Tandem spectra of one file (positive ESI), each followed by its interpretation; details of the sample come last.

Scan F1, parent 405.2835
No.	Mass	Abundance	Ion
1	57.071	68	C4H9+
2	69.070	108	C5H9+
3	71.086	80	C5H11+
4	80.948	210
5	81.070	128	C6H9+
6	82.945	110
7	85.102	146	C6H13+
8	90.977	162
9	91.054	75	C7H7+
10	93.070	145	C7H9+
11	95.086	214	C7H11+
12	107.086	72	C8H11+
13	111.081	71	C7H11O+
14	113.096	120	C7H13O+
15	119.086	67	C9H11+
16	121.101	171	C9H13+
17	122.127	59
18	133.101	71	C10H13+
19	139.112	158	C9H15O+
20	140.068	68
21	147.116	90	C11H15+
22	148.120	63
23	151.111	88	C10H15O+
24	159.116	61	C12H15+
25	165.127	270	C11H17O+
26	188.243	69
27	197.822	61
28	203.127	72	C10H19O4+
29	219.895	64
30	277.215	999	C18H29O2+
31	278.219	190
32	295.225	120
33	298.075	59
34	351.253	67	C21H35O4+
35	369.262	192	C21H37O5+
36	387.273	86	C21H39O6+
Which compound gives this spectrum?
Likely formula C21H40O7 ([M+H]+, ion C21H41O7+). Retention time: 248 s.

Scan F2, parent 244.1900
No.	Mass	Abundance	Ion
1	55.055	29
2	57.071	25
3	67.055	35
4	69.070	28
5	81.070	95	C6H9+
6	83.086	94	C6H11+
7	93.070	35
8	95.086	77	C7H11+
9	97.065	23
10	97.101	58	C7H13+
11	107.086	64	C8H11+
12	107.967	20
13	111.080	20
14	121.101	47	C9H13+
15	124.112	25
16	138.127	22
17	163.148	145	C12H19+
18	164.151	21
19	173.132	45	C13H17+
20	180.174	297	C12H22N+
21	181.158	66	C12H21O+
22	181.177	43
23	198.185	51	C12H24NO+
24	208.169	123	C13H22NO+
25	209.172	20
26	226.179	999	C13H24NO2+
27	227.183	189
Identity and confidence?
Likely formula C13H25NO3 ([M+H]+, ion C13H26NO3+). Class: Fatty Acyls. Retention time: 229 s.
Chance of each structure for C13H25NO3 [M+H]+: 13-amino-13-oxotridecanoic acid, NC(=O)CCCCCCCCCCCC(=O)O (in silico), p=21%; not listed, p=79%

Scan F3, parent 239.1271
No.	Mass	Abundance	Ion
1	59.050	85	C3H7O+
2	69.070	40	C5H9+
3	80.948	55
4	85.065	53	C5H9O+
5	90.977	135
6	100.112	218
7	102.010	39
8	105.034	957	C7H5O+
9	106.062	47
10	123.104	46
11	163.075	999	C10H11O2+
12	164.078	133
13	167.154	107
14	198.001	52
15	198.221	51
Which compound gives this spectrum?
Likely formula C13H18O4 ([M+H]+, ion C13H19O4+). Class: Benzene and substituted derivatives. Retention time: 228 s.
Chance of each structure for C13H18O4 [M+H]+: 1-(1-hydroxypropan-2-yloxy)propan-2-yl benzoate, CC(CO)OCC(C)OC(=O)c1ccccc1, p=5%; 3-(3-hydroxypropoxy)propyl benzoate, O=C(OCCCOCCCO)c1ccccc1, p=4%; 1-(2-hydroxypropoxy)propan-2-yl benzoate, CC(O)COCC(C)OC(=O)c1ccccc1, p=3%; not listed, p=88%

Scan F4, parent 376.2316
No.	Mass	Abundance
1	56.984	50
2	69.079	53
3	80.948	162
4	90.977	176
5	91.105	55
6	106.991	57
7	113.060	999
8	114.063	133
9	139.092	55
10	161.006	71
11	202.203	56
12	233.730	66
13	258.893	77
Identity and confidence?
Unassigned. Retention time: 256 s.

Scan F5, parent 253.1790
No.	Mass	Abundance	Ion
1	55.055	85	C4H7+
2	57.070	328	C4H9+
3	60.045	176
4	69.070	333	C5H9+
5	80.948	157
6	81.070	72	C6H9+
7	82.945	133
8	83.022	69
9	83.086	213	C6H11+
10	85.101	88	C6H13+
11	85.121	59
12	90.977	181
13	97.028	65	C5H5O2+
14	97.101	144	C7H13+
15	109.101	76	C8H13+
16	111.117	151	C8H15+
17	121.101	94	C9H13+
18	123.044	85	C7H7O2+
19	123.117	65	C9H15+
20	128.953	149
21	141.054	520	C7H9O3+
22	179.106	180	C11H15O2+
23	197.117	999	C11H17O3+
24	198.120	175
25	212.237	321
26	218.923	70
27	230.829	80
28	235.169	83	C15H23O2+
29	253.179	258	C15H25O3+ (precursor)
Best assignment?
Likely formula C15H24O3 ([M+H]+, ion C15H25O3+). Retention time: 299 s.

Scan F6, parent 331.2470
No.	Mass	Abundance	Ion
1	57.071	83	C4H9+
2	67.055	105	C5H7+
3	69.070	127	C5H9+
4	71.086	157	C5H11+
5	80.948	325
6	81.070	171	C6H9+
7	82.945	118
8	85.102	190	C6H13+
9	90.977	105
10	93.070	146	C7H9+
11	95.086	348	C7H11+
12	97.065	72	C6H9O+
13	97.101	102	C7H13+
14	99.081	115	C6H11O+
15	105.070	59	C8H9+
16	107.086	129	C8H11+
17	109.101	61	C8H13+
18	113.096	178	C7H13O+
19	119.086	67	C9H11+
20	121.101	282	C9H13+
21	123.117	67	C9H15+
22	128.953	452
23	139.111	220	C9H15O+
24	141.127	72	C9H17O+
25	145.101	60	C11H13+
26	147.117	175	C11H15+
27	149.060	178	C9H9O2+
28	151.111	114	C10H15O+
29	155.106	92	C9H15O2+
30	165.127	122	C11H17O+
31	183.137	108	C11H19O2+
32	203.127	121	C10H19O4+
33	277.215	524	C18H29O2+
34	278.219	91
35	295.226	999	C18H31O3+
36	296.229	221
Identity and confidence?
Likely formula C18H34O5 ([M+H]+, ion C18H35O5+). Retention time: 244 s.

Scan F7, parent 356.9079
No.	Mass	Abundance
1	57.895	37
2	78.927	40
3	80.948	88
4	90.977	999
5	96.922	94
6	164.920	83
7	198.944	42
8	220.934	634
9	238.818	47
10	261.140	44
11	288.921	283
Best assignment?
No annotation. Retention time: 251 s.

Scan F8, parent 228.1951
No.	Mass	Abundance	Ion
1	55.055	185	C4H7+
2	67.055	295	C5H7+
3	69.070	219	C5H9+
4	71.050	50	C4H7O+
5	81.070	439	C6H9+
6	83.086	405	C6H11+
7	85.065	61	C5H9O+
8	91.054	52	C7H7+
9	93.070	125	C7H9+
10	95.086	999	C7H11+
11	96.089	80
12	97.065	81	C6H9O+
13	97.101	295	C7H13+
14	105.070	71	C8H9+
15	107.086	79	C8H11+
16	109.101	619	C8H13+
17	110.104	65
18	111.080	108	C7H11O+
19	111.117	48	C8H15+
20	115.075	37
21	119.085	176	C9H11+
22	121.101	47	C9H13+
23	123.080	49	C8H11O+
24	123.117	75	C9H15+
25	133.101	215	C10H13+
26	135.116	66	C10H15+
27	137.096	84
28	147.116	120	C11H15+
29	149.132	70	C11H17+
30	151.148	109	C11H19+
31	175.148	628	C13H19+
32	176.151	104
33	193.158	242	C13H21O+
34	194.161	44
35	211.169	80	C13H23O2+
36	228.195	104	C13H26NO2+ (precursor)
Annotation?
Ion formula C13H26NO2+; adduct and structure open. Class: Fatty Acyls. Retention time: 249 s.

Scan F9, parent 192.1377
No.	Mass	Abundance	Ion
1	72.045	25
2	100.024	22
3	100.076	67	C5H10NO+
4	109.065	25
5	110.009	28
6	119.049	999	C8H7O+
7	120.052	93
8	128.019	213
9	129.019	27
10	130.016	21
11	135.044	48
12	192.138	689	C12H18NO+ (precursor)
Annotation?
Ion formula C12H18NO+; adduct and structure open. Class: Benzene and substituted derivatives. Retention time: 236 s.

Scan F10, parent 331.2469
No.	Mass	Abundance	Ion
1	57.071	99	C4H9+
2	67.055	153	C5H7+
3	69.070	185	C5H9+
4	71.086	132	C5H11+
5	80.948	252
6	81.070	288	C6H9+
7	85.101	291	C6H13+
8	93.070	258	C7H9+
9	95.086	429	C7H11+
10	97.065	83	C6H9O+
11	97.101	94	C7H13+
12	99.081	119	C6H11O+
13	105.070	83
14	107.085	154	C8H11+
15	109.101	74	C8H13+
16	113.096	393	C7H13O+
17	121.101	412	C9H13+
18	128.953	421
19	133.101	80	C10H13+
20	135.117	77	C10H15+
21	139.111	398	C9H15O+
22	147.116	197	C11H15+
23	149.059	135	C9H9O2+
24	149.096	88	C10H13O+
25	151.111	123	C10H15O+
26	155.106	88
27	165.127	187	C11H17O+
28	167.106	89	C10H15O2+
29	185.117	159
30	203.127	155	C10H19O4+
31	211.132	90
32	259.205	73	C18H27O+
33	277.215	585	C18H29O2+
34	278.219	91
35	295.226	999	C18H31O3+
36	296.229	248
Best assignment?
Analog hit: FA 18:1;O2 | [M+H]+ | delta +15.9949 | +O. Formula C18H34O5, [M+H]+. The link is tentative. Retention time: 264 s.

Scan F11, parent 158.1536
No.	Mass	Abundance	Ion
1	55.935	19
2	57.071	95	C4H9+
3	70.066	9
4	72.081	24	C4H10N+
5	72.938	9
6	78.997	14
7	90.948	8
8	90.977	118
9	97.008	45
10	98.097	16
11	102.091	395	C5H12NO+
12	103.095	22
13	106.992	91
14	113.964	45
15	116.107	11
16	125.002	89
17	128.950	27
18	131.974	21
19	135.945	14
20	158.154	999	C9H20NO+ (precursor)
Which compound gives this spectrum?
Ion formula C9H20NO+; adduct and structure open. Retention time: 243 s.

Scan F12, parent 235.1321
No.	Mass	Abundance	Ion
1	57.071	988	C4H9+
2	58.074	66
3	80.948	20
4	89.060	21
5	90.977	94
6	93.070	36
7	98.919	57
8	123.044	22
9	124.087	25
10	146.065	20
11	147.080	26
12	151.075	66	C9H11O2+
13	161.059	108	C10H9O2+
14	162.068	32
15	172.977	117
16	175.075	28
17	175.112	60	C12H15O+
18	179.070	687	C10H11O3+
19	180.073	41
20	189.127	27
21	193.085	26
22	193.122	26
23	217.121	108	C14H17O2+
24	220.148	21
25	235.132	999	C14H19O3+ (precursor)
Best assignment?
Likely formula C14H18O3 ([M+H]+, ion C14H19O3+). Retention time: 277 s.
Chance of each structure for C14H18O3 [M+H]+: 7-tert-butyl-5,8-dihydroxy-3,4-dihydro-2H-naphthalen-1-one, CC(C)(C)c1cc(O)c2c(c1O)C(=O)CCC2, p=9%; 1-(3-acetyl-5-tert-butyl-2-hydroxyphenyl)ethanone, CC(=O)c1cc(C(C)(C)C)cc(C(C)=O)c1O, p=4%; CC(C)(C)c1cc(C(=O)O)c(O)c2c1CCC2, p=4%; not listed, p=83%

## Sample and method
Organism or sample type: Homo sapiens
Acquired on: Q Exactive
Material: blood plasma
Data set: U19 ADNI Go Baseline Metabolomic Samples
